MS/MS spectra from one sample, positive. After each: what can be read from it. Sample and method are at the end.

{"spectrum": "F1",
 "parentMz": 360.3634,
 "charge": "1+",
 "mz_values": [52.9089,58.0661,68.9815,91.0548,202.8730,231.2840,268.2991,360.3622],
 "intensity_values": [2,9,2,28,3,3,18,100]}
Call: Cetalkonium, CCCCCCCCCCCCCCCC[N+](C)(C)Cc1ccccc1 or a close isomer (C25H46N, [M]+). Class: Benzene and substituted derivatives. Estimated probability 0.96. RT 4447 s.
Ranked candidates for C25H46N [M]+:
  Cetalkonium, CCCCCCCCCCCCCCCC[N+](C)(C)Cc1ccccc1 0.96
  not listed 0.04
Peak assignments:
  m/z 360.3622 precursor
  m/z 91.0548 C7H7+
  m/z 58.0661 C3H8N+

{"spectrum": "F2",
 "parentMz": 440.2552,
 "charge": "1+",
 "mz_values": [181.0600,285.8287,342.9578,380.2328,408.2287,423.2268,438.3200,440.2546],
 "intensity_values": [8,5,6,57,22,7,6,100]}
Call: The ion is C25H34N3O4+. Estimated probability 1.00. RT 4451 s.
Peak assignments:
  m/z 440.2546 precursor
  m/z 408.2287 C24H30N3O3+
  m/z 380.2328 C23H30N3O2+

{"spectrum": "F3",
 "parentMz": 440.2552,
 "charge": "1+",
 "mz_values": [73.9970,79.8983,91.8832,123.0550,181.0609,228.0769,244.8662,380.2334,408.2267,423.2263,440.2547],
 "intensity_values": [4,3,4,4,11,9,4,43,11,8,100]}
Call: The ion is C25H34N3O4+. Estimated probability 1.00. RT 4452 s.
Peak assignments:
  m/z 440.2547 precursor
  m/z 380.2334 C23H30N3O2+
  m/z 228.0769 C12H10N3O2+
  m/z 181.0609 C8H9N2O3+
  m/z 123.0550 C6H7N2O+

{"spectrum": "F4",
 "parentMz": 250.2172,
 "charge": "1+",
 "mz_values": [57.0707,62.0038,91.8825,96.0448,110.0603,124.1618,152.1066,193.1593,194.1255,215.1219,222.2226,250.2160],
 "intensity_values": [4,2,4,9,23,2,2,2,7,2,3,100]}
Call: The ion is C16H28NO+. Estimated probability 1.00. RT 4454 s.
Peak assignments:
  m/z 250.2160 precursor
  m/z 222.2226 C15H28N+
  m/z 193.1593 C13H21O+
  m/z 152.1066 C9H14NO+
  m/z 110.0603 C6H8NO+
  m/z 96.0448 C5H6NO+
  m/z 57.0707 C4H9+

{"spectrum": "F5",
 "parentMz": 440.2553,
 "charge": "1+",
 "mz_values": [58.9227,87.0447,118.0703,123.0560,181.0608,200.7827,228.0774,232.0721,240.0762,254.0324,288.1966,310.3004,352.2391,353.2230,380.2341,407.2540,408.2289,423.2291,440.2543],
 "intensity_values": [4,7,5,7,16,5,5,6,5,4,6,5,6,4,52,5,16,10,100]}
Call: The ion is C25H34N3O4+. Estimated probability 1.00. RT 4455 s.
Peak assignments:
  m/z 440.2543 precursor
  m/z 423.2291 C25H31N2O4+
  m/z 408.2289 C24H30N3O3+
  m/z 380.2341 C23H30N3O2+
  m/z 353.2230 C22H29N2O2+
  m/z 352.2391 C22H30N3O+
  m/z 288.1966 C18H26NO2+
  m/z 240.0762 C13H10N3O2+
  m/z 232.0721 C11H10N3O3+
  m/z 228.0774 C12H10N3O2+
  m/z 181.0608 C8H9N2O3+
  m/z 123.0560 C6H7N2O+
  m/z 87.0447 C4H7O2+

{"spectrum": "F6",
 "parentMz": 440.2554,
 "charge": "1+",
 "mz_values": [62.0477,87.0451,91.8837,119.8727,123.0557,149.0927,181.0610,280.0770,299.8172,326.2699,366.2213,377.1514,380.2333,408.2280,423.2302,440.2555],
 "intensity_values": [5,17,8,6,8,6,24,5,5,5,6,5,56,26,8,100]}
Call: The ion is C25H34N3O4+. Estimated probability 1.00. RT 4457 s.
Peak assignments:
  m/z 440.2555 precursor
  m/z 408.2280 C24H30N3O3+
  m/z 380.2333 C23H30N3O2+
  m/z 181.0610 C8H9N2O3+
  m/z 149.0927 C5H13N2O3+
  m/z 123.0557 C6H7N2O+
  m/z 87.0451 C4H7O2+

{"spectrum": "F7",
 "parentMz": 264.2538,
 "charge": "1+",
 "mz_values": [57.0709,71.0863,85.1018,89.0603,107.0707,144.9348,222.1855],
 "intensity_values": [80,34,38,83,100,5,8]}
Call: Likely formula C14H30O3 ([M+NH4]+, ion C14H34NO3+). Class: Organooxygen compounds. Estimated probability 0.95. RT 4463 s.
Ranked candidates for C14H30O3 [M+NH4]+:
  2-(2-decoxyethoxy)ethanol, CCCCCCCCCCOCCOCCO 0.13
  2-[2-(7-methylnonoxy)ethoxy]ethanol, CCC(C)CCCCCCOCCOCCO 0.10
  2-[2-(8-methylnonoxy)ethoxy]ethanol, CC(C)CCCCCCCOCCOCCO 0.05
  2-[2-(3-methylnonoxy)ethoxy]ethanol, CCCCCCC(C)CCOCCOCCO 0.03
  CC(C)CCCC(C)CCOCCOCCO (in silico) 0.03
  not listed 0.66
Peak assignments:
  m/z 107.0707 C4H11O3+
  m/z 85.1018 C6H13+
  m/z 71.0863 C5H11+
  m/z 57.0709 C4H9+

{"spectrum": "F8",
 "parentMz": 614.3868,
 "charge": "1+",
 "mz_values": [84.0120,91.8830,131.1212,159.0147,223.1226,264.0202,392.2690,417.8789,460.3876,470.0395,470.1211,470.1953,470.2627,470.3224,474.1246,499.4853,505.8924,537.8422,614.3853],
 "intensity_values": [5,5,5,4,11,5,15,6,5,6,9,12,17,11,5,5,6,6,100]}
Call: Not annotated. RT 4468 s.

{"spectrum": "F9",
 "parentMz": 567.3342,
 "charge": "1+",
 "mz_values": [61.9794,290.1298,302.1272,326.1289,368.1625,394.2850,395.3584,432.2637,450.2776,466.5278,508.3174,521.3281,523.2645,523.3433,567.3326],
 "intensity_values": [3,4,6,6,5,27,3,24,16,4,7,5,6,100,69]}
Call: Unassigned. RT 4471 s.

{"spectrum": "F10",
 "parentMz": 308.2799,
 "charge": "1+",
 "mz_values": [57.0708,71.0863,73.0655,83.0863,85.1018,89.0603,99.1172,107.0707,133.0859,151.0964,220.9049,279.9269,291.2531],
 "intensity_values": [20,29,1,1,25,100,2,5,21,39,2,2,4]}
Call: Likely formula C16H34O4 ([M+NH4]+, ion C16H38NO4+). Class: Organooxygen compounds. Estimated probability 0.97. RT 4475 s.
Ranked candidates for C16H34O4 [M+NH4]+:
  2-[2-(2-decoxyethoxy)ethoxy]ethanol, CCCCCCCCCCOCCOCCOCCO 0.49
  2-[2-[2-(8-methylnonoxy)ethoxy]ethoxy]ethanol, CC(C)CCCCCCCOCCOCCOCCO 0.14
  2-[2-[2-(3-methylnonoxy)ethoxy]ethoxy]ethanol, CCCCCCC(C)CCOCCOCCOCCO 0.06
  2-[2-[2-(7-methylnonoxy)ethoxy]ethoxy]ethanol, CCC(C)CCCCCCOCCOCCOCCO 0.04
  not listed 0.27
Peak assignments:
  m/z 151.0964 C6H15O4+
  m/z 107.0707 C4H11O3+
  m/z 85.1018 C6H13+
  m/z 71.0863 C5H11+
  m/z 57.0708 C4H9+

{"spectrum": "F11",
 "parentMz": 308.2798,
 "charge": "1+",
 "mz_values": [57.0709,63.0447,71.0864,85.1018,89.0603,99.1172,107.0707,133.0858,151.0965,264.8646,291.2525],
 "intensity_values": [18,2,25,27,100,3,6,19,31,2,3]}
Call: Likely formula C16H34O4 ([M+NH4]+, ion C16H38NO4+). Class: Organooxygen compounds. Estimated probability 0.97. RT 4476 s.
Ranked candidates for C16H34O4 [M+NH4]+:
  2-[2-(2-decoxyethoxy)ethoxy]ethanol, CCCCCCCCCCOCCOCCOCCO 0.49
  2-[2-[2-(8-methylnonoxy)ethoxy]ethoxy]ethanol, CC(C)CCCCCCCOCCOCCOCCO 0.14
  2-[2-[2-(3-methylnonoxy)ethoxy]ethoxy]ethanol, CCCCCCC(C)CCOCCOCCOCCO 0.06
  2-[2-[2-(7-methylnonoxy)ethoxy]ethoxy]ethanol, CCC(C)CCCCCCOCCOCCOCCO 0.04
  not listed 0.27
Peak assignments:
  m/z 151.0965 C6H15O4+
  m/z 107.0707 C4H11O3+
  m/z 85.1018 C6H13+
  m/z 71.0864 C5H11+
  m/z 57.0709 C4H9+

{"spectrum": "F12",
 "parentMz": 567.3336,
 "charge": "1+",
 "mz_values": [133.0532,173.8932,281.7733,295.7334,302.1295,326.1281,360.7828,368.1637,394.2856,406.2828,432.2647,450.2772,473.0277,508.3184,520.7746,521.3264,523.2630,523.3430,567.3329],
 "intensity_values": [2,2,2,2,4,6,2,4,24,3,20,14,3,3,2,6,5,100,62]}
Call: Unassigned. RT 4479 s.

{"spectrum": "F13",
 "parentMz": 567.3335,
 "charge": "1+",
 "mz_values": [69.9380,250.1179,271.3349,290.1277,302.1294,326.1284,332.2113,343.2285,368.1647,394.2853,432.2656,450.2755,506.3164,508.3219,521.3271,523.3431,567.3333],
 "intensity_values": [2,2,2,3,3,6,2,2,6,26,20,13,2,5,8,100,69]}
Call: Unknown. RT 4480 s.

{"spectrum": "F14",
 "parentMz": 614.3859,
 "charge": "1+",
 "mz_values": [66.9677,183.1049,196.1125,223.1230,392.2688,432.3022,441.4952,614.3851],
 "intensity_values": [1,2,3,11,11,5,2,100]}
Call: No confident match or formula. RT 4480 s.

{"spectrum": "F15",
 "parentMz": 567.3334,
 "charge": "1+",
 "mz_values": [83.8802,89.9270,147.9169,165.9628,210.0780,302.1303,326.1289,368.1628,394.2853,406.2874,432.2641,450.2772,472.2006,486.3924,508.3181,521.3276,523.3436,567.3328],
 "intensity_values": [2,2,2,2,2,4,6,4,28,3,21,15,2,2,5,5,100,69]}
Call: Unassigned. RT 4481 s.

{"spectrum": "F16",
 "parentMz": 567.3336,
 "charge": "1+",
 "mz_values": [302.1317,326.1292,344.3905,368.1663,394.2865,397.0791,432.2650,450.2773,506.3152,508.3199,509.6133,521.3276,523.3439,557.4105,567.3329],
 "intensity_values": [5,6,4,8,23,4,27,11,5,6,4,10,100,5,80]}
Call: No confident match or formula. RT 4483 s.

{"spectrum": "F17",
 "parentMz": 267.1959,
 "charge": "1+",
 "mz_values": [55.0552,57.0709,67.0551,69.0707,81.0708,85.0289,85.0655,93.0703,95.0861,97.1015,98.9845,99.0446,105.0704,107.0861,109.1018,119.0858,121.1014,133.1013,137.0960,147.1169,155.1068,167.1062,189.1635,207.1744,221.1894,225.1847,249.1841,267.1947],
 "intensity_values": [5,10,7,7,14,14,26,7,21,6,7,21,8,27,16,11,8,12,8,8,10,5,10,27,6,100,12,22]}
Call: Ion formula probably C16H27O3+. Estimated probability 0.81. RT 4489 s.
Peak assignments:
  m/z 267.1947 precursor
  m/z 225.1847 C14H25O2+
  m/z 221.1894 C15H25O+
  m/z 207.1744 C14H23O+
  m/z 189.1635 C14H21+
  m/z 167.1062 C10H15O2+
  m/z 155.1068 C9H15O2+
  m/z 147.1169 C11H15+
  m/z 137.0960 C9H13O+
  m/z 133.1013 C10H13+
  m/z 121.1014 C9H13+
  m/z 119.0858 C9H11+
  m/z 109.1018 C8H13+
  m/z 107.0861 C8H11+
  m/z 105.0704 C8H9+
  m/z 99.0446 C5H7O2+
  m/z 97.1015 C7H13+
  m/z 95.0861 C7H11+
  m/z 93.0703 C7H9+
  m/z 85.0655 C5H9O+
  m/z 85.0289 C4H5O2+
  m/z 81.0708 C6H9+
  m/z 69.0707 C5H9+
  m/z 67.0551 C5H7+
  m/z 57.0709 C4H9+
  m/z 55.0552 C4H7+

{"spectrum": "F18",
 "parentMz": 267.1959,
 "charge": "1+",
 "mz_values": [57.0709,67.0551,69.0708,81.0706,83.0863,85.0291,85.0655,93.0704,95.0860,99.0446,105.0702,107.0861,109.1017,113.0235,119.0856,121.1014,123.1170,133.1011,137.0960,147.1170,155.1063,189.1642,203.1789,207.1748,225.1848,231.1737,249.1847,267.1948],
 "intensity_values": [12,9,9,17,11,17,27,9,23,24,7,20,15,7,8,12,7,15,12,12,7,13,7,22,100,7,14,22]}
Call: Ion formula probably C16H27O3+. Estimated probability 0.81. RT 4491 s.
Peak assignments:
  m/z 267.1948 precursor
  m/z 249.1847 C16H25O2+
  m/z 231.1737 C16H23O+
  m/z 225.1848 C14H25O2+
  m/z 207.1748 C14H23O+
  m/z 203.1789 C15H23+
  m/z 189.1642 C14H21+
  m/z 155.1063 C9H15O2+
  m/z 147.1170 C11H15+
  m/z 137.0960 C9H13O+
  m/z 133.1011 C10H13+
  m/z 123.1170 C9H15+
  m/z 121.1014 C9H13+
  m/z 119.0856 C9H11+
  m/z 113.0235 C5H5O3+
  m/z 109.1017 C8H13+
  m/z 107.0861 C8H11+
  m/z 105.0702 C8H9+
  m/z 99.0446 C5H7O2+
  m/z 95.0860 C7H11+
  m/z 93.0704 C7H9+
  m/z 85.0655 C5H9O+
  m/z 85.0291 C4H5O2+
  m/z 83.0863 C6H11+
  m/z 81.0706 C6H9+
  m/z 69.0708 C5H9+
  m/z 67.0551 C5H7+
  m/z 57.0709 C4H9+

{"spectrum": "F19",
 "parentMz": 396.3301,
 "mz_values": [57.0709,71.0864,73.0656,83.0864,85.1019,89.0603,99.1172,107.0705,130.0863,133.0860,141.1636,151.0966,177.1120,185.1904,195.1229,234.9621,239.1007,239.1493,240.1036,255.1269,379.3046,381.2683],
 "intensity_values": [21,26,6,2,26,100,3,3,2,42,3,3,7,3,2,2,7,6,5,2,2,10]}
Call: Unassigned. RT 4491 s.

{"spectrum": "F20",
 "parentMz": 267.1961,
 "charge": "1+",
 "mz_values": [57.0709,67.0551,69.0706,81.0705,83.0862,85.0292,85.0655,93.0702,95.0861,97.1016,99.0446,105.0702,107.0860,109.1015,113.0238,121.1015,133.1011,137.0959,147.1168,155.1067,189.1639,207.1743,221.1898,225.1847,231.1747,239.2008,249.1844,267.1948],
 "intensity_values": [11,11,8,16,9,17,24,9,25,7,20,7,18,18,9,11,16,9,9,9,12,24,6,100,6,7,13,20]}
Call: Ion formula probably C16H27O3+. Estimated probability 0.81. RT 4492 s.
Peak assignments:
  m/z 267.1948 precursor
  m/z 249.1844 C16H25O2+
  m/z 239.2008 C15H27O2+
  m/z 231.1747 C16H23O+
  m/z 225.1847 C14H25O2+
  m/z 221.1898 C15H25O+
  m/z 207.1743 C14H23O+
  m/z 189.1639 C14H21+
  m/z 155.1067 C9H15O2+
  m/z 147.1168 C11H15+
  m/z 137.0959 C9H13O+
  m/z 133.1011 C10H13+
  m/z 121.1015 C9H13+
  m/z 113.0238 C5H5O3+
  m/z 109.1015 C8H13+
  m/z 107.0860 C8H11+
  m/z 105.0702 C8H9+
  m/z 99.0446 C5H7O2+
  m/z 97.1016 C7H13+
  m/z 95.0861 C7H11+
  m/z 93.0702 C7H9+
  m/z 85.0655 C5H9O+
  m/z 85.0292 C4H5O2+
  m/z 83.0862 C6H11+
  m/z 81.0705 C6H9+
  m/z 69.0706 C5H9+
  m/z 67.0551 C5H7+
  m/z 57.0709 C4H9+

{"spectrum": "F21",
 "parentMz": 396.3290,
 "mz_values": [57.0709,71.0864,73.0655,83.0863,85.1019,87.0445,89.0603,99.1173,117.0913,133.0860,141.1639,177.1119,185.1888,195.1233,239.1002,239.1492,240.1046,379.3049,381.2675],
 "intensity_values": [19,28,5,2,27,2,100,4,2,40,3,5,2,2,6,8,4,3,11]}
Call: Unknown. RT 4492 s.

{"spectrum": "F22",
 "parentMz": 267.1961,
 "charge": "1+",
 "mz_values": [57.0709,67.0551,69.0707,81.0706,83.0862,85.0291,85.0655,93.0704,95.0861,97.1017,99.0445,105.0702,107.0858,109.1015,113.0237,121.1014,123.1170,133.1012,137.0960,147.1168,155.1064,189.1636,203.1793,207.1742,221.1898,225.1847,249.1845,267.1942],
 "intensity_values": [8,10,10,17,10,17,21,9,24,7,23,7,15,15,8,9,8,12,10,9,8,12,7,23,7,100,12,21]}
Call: Ion formula probably C16H27O3+. Estimated probability 0.81. RT 4493 s.
Peak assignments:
  m/z 267.1942 precursor
  m/z 249.1845 C16H25O2+
  m/z 225.1847 C14H25O2+
  m/z 221.1898 C15H25O+
  m/z 207.1742 C14H23O+
  m/z 203.1793 C15H23+
  m/z 189.1636 C14H21+
  m/z 155.1064 C9H15O2+
  m/z 147.1168 C11H15+
  m/z 137.0960 C9H13O+
  m/z 133.1012 C10H13+
  m/z 123.1170 C9H15+
  m/z 121.1014 C9H13+
  m/z 113.0237 C5H5O3+
  m/z 109.1015 C8H13+
  m/z 107.0858 C8H11+
  m/z 105.0702 C8H9+
  m/z 99.0445 C5H7O2+
  m/z 97.1017 C7H13+
  m/z 95.0861 C7H11+
  m/z 93.0704 C7H9+
  m/z 85.0655 C5H9O+
  m/z 85.0291 C4H5O2+
  m/z 83.0862 C6H11+
  m/z 81.0706 C6H9+
  m/z 69.0707 C5H9+
  m/z 67.0551 C5H7+
  m/z 57.0709 C4H9+

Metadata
Sample origin: Streptomyces coelicolor
Instrument: Diones UltiMate 3000
Preparation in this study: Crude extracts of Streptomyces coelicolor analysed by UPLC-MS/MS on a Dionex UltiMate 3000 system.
Dataset: Streptomyces data August 2019
